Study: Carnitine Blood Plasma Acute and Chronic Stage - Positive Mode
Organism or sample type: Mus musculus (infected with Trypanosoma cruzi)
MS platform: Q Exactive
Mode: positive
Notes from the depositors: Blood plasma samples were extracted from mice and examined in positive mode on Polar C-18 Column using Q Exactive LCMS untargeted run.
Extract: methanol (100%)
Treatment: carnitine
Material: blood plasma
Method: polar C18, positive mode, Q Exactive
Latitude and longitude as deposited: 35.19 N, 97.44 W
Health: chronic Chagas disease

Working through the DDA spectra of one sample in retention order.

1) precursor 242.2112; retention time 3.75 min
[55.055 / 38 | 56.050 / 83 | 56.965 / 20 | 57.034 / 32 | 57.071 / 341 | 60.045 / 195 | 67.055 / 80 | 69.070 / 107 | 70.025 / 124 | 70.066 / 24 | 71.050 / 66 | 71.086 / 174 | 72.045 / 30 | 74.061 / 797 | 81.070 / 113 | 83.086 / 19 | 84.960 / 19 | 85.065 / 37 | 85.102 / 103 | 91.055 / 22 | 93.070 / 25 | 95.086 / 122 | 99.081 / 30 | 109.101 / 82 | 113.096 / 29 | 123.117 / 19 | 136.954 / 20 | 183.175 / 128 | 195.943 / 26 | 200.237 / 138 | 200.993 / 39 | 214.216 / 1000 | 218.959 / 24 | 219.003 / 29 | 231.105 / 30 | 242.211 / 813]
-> The ion is C14H28NO2+.
Assigned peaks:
56.050 = C3H6N+
57.071 = C4H9+
60.045 = C2H6NO+
67.055 = C5H7+
69.070 = C5H9+
71.050 = C4H7O+
71.086 = C5H11+
74.061 = C3H8NO+
81.070 = C6H9+
85.102 = C6H13+
95.086 = C7H11+
109.101 = C8H13+
183.175 = C12H23O+ loss of C2H5NO
214.216 = C13H28NO+ loss of CO
242.211 = precursor

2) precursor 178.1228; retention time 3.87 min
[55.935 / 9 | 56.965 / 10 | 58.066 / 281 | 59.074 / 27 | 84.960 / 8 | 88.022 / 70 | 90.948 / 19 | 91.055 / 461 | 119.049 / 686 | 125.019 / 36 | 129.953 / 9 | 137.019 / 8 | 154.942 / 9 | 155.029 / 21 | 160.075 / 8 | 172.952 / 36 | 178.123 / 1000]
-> The ion is C11H16NO+.
Assigned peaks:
58.066 = C3H8N+
91.055 = C7H7+ loss of C4H9NO
119.049 = C8H7O+ loss of C3H9N
178.123 = precursor
Candidates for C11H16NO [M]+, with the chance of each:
(3-formylphenyl)methyl-trimethylazanium, C[N+](C)(C)Cc1cccc(C=O)c1: 34%
(2-formylphenyl)methyl-trimethylazanium, C[N+](C)(C)Cc1ccccc1C=O: 27%
trimethyl(phenacyl)azanium, C[N+](C)(C)CC(=O)c1ccccc1: 16%
(4-formylphenyl)methyl-trimethylazanium, C[N+](C)(C)Cc1ccc(C=O)cc1: 4%
something else: 19%

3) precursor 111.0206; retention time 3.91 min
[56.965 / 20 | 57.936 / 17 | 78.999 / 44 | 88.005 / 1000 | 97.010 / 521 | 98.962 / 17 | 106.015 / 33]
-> No annotation.

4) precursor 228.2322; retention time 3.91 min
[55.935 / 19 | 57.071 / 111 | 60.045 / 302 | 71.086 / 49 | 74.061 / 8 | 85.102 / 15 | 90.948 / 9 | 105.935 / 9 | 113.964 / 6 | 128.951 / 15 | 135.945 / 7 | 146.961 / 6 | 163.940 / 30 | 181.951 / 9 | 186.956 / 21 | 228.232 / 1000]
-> C14H30NO+; most likely C14H29NO as [M+H]+. No structure assigned.
Assigned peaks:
57.071 = C4H9+
60.045 = C2H6NO+
71.086 = C5H11+
85.102 = C6H13+
228.232 = precursor
Candidates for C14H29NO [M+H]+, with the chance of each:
N-dodecylacetamide, CCCCCCCCCCCCNC(C)=O: 48%
something else: 52%

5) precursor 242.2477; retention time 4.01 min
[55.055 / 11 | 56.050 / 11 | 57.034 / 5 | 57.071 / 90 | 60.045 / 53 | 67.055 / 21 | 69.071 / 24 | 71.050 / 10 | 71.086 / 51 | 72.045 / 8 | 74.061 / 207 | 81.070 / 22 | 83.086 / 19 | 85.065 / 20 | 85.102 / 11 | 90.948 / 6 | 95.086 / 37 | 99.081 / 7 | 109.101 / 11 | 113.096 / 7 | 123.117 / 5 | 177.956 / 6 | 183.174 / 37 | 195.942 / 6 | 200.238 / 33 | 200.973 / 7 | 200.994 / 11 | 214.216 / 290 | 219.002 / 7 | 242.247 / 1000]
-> C15H32NO+; most likely C15H31NO as [M+H]+. No structure assigned.
Assigned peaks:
57.071 = C4H9+
60.045 = C2H6NO+
67.055 = C5H7+
69.071 = C5H9+
71.086 = C5H11+
74.061 = C3H8NO+
81.070 = C6H9+
83.086 = C6H11+
85.065 = C5H9O+
95.086 = C7H11+
183.174 = C12H23O+ loss of C3H9N
200.238 = C13H30N+ loss of C2H2O
214.216 = C13H28NO+ loss of C2H4
242.247 = precursor

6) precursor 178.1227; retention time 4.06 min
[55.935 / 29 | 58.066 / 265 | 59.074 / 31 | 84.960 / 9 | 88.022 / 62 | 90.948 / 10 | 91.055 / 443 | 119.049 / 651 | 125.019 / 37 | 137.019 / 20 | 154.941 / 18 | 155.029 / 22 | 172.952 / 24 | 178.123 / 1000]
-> The ion is C11H16NO+.
Assigned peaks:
58.066 = C3H8N+
91.055 = C7H7+ loss of C4H9NO
119.049 = C8H7O+ loss of C3H9N
178.123 = precursor
Candidates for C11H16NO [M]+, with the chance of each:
(3-formylphenyl)methyl-trimethylazanium, C[N+](C)(C)Cc1cccc(C=O)c1: 34%
(2-formylphenyl)methyl-trimethylazanium, C[N+](C)(C)Cc1ccccc1C=O: 27%
trimethyl(phenacyl)azanium, C[N+](C)(C)CC(=O)c1ccccc1: 16%
(4-formylphenyl)methyl-trimethylazanium, C[N+](C)(C)Cc1ccc(C=O)cc1: 4%
something else: 19%

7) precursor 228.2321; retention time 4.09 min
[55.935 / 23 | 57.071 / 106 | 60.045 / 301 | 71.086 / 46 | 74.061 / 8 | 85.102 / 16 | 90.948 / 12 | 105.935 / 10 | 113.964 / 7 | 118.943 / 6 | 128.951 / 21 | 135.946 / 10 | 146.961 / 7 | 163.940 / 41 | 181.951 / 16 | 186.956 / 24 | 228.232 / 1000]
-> C14H30NO+; most likely C14H29NO as [M+H]+. No structure assigned.
Assigned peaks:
57.071 = C4H9+
60.045 = C2H6NO+
71.086 = C5H11+
85.102 = C6H13+
228.232 = precursor
Candidates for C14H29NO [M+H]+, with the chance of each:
N-dodecylacetamide, CCCCCCCCCCCCNC(C)=O: 48%
something else: 52%

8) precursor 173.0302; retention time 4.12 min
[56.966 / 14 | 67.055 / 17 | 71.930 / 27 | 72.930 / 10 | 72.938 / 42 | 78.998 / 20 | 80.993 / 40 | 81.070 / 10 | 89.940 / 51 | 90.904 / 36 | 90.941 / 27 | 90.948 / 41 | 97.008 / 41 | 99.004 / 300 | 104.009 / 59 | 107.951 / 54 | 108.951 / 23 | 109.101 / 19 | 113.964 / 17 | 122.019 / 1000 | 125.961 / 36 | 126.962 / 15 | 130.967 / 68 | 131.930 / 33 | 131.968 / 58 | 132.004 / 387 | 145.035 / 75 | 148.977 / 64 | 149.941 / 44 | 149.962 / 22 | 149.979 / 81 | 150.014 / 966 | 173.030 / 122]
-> Unassigned.

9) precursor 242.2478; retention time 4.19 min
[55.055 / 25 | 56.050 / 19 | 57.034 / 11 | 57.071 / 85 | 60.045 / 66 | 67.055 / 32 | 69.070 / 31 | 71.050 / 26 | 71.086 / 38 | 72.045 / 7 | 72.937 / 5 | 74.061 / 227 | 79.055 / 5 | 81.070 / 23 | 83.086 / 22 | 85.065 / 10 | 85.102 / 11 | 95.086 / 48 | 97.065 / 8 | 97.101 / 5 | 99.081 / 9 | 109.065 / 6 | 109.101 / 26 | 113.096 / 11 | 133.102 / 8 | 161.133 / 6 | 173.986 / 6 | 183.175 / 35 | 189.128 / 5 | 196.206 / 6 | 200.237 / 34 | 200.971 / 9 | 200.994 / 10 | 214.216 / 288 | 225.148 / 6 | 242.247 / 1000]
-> C15H32NO+; most likely C15H31NO as [M+H]+. No structure assigned.
Assigned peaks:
55.055 = C4H7+
56.050 = C3H6N+
57.071 = C4H9+
60.045 = C2H6NO+
67.055 = C5H7+
69.070 = C5H9+
71.050 = C4H7O+
71.086 = C5H11+
74.061 = C3H8NO+
81.070 = C6H9+
83.086 = C6H11+
95.086 = C7H11+
109.101 = C8H13+
183.175 = C12H23O+ loss of C3H9N
200.237 = C13H30N+ loss of C2H2O
214.216 = C13H28NO+ loss of C2H4
242.247 = precursor

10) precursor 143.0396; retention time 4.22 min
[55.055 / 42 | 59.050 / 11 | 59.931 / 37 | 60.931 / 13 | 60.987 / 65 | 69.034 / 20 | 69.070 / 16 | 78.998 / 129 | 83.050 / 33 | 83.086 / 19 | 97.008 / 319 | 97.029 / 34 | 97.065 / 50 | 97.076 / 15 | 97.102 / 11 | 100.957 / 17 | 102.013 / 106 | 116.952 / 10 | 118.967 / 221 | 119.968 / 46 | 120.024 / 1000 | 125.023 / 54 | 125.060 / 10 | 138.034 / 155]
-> No annotation.

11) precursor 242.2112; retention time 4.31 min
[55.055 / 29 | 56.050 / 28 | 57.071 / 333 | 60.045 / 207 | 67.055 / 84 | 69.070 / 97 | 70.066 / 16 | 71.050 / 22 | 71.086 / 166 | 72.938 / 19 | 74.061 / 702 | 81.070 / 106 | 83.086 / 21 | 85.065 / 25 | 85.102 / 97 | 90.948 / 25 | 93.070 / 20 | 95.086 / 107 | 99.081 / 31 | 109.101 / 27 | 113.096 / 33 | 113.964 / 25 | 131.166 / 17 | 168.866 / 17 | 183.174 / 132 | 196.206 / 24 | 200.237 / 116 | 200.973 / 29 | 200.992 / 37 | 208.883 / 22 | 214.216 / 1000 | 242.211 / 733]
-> The ion is C14H28NO2+.
Assigned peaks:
57.071 = C4H9+
60.045 = C2H6NO+
67.055 = C5H7+
69.070 = C5H9+
71.086 = C5H11+
74.061 = C3H8NO+
81.070 = C6H9+
85.102 = C6H13+
95.086 = C7H11+
183.174 = C12H23O+ loss of C2H5NO
214.216 = C13H28NO+ loss of CO
242.211 = precursor

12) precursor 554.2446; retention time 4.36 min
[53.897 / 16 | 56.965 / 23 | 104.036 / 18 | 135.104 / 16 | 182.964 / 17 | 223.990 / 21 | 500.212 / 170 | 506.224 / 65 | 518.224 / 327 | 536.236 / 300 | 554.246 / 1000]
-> Level 4: C23H39NO14 | [M+H]+.
Assigned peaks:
500.212 = C23H34NO11+ loss of 3 H2O
506.224 = C22H36NO12+ loss of CH4O2
518.224 = C23H36NO12+ loss of 2 H2O
536.236 = C23H38NO13+ loss of H2O
554.246 = precursor

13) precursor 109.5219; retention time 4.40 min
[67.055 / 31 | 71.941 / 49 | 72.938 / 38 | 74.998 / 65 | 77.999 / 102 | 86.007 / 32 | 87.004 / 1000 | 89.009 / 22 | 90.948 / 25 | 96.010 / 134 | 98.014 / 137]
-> Unassigned.

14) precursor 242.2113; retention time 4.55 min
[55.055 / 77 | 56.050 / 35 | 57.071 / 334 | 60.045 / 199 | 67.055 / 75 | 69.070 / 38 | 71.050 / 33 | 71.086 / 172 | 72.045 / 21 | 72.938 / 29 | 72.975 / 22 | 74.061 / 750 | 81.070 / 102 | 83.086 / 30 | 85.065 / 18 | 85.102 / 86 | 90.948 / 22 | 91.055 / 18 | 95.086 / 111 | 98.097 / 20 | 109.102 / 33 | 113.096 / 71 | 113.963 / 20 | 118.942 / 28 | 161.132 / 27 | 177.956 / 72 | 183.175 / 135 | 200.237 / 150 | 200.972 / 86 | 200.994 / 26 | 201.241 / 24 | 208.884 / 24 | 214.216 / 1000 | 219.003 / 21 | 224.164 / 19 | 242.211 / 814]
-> The ion is C14H28NO2+.
Assigned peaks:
55.055 = C4H7+
57.071 = C4H9+
60.045 = C2H6NO+
67.055 = C5H7+
71.086 = C5H11+
74.061 = C3H8NO+
81.070 = C6H9+
85.102 = C6H13+
95.086 = C7H11+
113.096 = C7H13O+
183.175 = C12H23O+ loss of C2H5NO
214.216 = C13H28NO+ loss of CO
242.211 = precursor

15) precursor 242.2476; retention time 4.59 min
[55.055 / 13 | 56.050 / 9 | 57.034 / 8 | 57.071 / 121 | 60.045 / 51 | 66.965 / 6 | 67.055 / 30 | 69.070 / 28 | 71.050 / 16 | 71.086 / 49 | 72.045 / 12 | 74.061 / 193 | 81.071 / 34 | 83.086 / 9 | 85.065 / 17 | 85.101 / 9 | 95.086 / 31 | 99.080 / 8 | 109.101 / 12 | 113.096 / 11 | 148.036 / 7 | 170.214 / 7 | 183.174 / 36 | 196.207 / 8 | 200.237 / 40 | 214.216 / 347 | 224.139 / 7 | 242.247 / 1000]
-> C15H32NO+; most likely C15H31NO as [M+H]+. No structure assigned.
Assigned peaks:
57.071 = C4H9+
60.045 = C2H6NO+
67.055 = C5H7+
69.070 = C5H9+
71.050 = C4H7O+
71.086 = C5H11+
74.061 = C3H8NO+
81.071 = C6H9+
85.065 = C5H9O+
95.086 = C7H11+
183.174 = C12H23O+ loss of C3H9N
200.237 = C13H30N+ loss of C2H2O
214.216 = C13H28NO+ loss of C2H4
242.247 = precursor

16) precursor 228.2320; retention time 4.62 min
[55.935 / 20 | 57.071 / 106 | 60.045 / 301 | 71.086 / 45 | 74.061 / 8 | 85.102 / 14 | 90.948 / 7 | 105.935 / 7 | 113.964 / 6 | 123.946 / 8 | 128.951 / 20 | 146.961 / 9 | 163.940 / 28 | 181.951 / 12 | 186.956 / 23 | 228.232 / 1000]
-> C14H30NO+; most likely C14H29NO as [M+H]+. No structure assigned.
Assigned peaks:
57.071 = C4H9+
60.045 = C2H6NO+
71.086 = C5H11+
85.102 = C6H13+
228.232 = precursor
Candidates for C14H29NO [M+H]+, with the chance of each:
N-dodecylacetamide, CCCCCCCCCCCCNC(C)=O: 48%
something else: 52%

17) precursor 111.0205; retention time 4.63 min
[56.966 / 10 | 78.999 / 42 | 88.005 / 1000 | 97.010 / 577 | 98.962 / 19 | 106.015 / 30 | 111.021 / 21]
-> Not annotated.

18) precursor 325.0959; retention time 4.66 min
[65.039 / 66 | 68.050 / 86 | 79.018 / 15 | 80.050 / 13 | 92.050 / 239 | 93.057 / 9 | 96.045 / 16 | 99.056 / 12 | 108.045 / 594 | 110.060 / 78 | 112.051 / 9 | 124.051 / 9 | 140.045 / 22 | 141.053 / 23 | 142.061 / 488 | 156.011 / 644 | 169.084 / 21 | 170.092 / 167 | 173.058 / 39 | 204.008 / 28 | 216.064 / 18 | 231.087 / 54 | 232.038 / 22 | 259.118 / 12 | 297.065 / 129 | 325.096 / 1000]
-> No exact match. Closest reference: sulfacytine, CCn1ccc(NS(=O)(=O)c2ccc(N)cc2)nc1=O ([M+H]+ 295.0859), shifted by +30.0106 (+CH2O). So [M+H]+ of C13H16N4O4S. The scaffold is a hypothesis.
Assigned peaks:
65.039 = C5H5+
68.050 = C4H6N+
80.050 = C5H6N+
92.050 = C6H6N+
108.045 = C6H6NO+
110.060 = C6H8NO+
112.051 = C4H6N3O+
142.061 = C5H8N3O2+
156.011 = C6H6NO2S+
170.092 = C7H12N3O2+
325.096 = precursor
